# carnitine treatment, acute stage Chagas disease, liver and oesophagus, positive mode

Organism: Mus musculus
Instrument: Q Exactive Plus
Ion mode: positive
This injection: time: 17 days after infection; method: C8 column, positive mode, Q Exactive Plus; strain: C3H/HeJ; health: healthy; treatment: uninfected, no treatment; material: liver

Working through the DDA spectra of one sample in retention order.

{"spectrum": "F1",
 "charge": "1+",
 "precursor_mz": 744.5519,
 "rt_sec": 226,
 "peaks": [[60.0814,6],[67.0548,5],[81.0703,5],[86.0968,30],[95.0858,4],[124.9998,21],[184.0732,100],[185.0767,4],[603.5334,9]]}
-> Composition C41H79NO8P+; not identified further. Class: Glycerophospholipids.
Peak assignments: 60.0814: C3H10N+ | 67.0548: C5H7+ | 81.0703: C6H9+ | 86.0968: C5H12N+ | 95.0858: C7H11+ | 124.9998: C2H6O4P+ | 184.0732: C5H15NO4P+ | 603.5334: C39H71O4+

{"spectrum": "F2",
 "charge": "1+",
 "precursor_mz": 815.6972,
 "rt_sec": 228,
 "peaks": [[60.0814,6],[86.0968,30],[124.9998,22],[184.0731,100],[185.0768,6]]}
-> Fragments are those of a sphingomyelin. Mass fits SM 42:1;O2, C47H95N2O6P, as [M+H]+.
Peak assignments: 60.0814: C3H10N+ | 86.0968: C5H12N+ | 124.9998: C2H6O4P+ | 184.0731: C5H15NO4P+

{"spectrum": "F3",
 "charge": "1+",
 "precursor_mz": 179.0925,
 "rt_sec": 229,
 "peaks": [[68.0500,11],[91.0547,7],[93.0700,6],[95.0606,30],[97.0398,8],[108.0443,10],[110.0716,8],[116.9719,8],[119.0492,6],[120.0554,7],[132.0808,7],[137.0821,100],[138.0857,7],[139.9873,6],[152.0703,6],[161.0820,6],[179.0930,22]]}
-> Composition C8H11N4O+; not identified further.
Peak assignments: 68.0500: C4H6N+ | 95.0606: C5H7N2+ | 97.0398: C4H5N2O+ | 108.0443: C6H6NO+ | 110.0716: C5H8N3+ | 120.0554: C6H6N3+ | 137.0821: C6H9N4+ | 161.0820: C8H9N4+ | 179.0930: C8H11N4O+ (precursor)
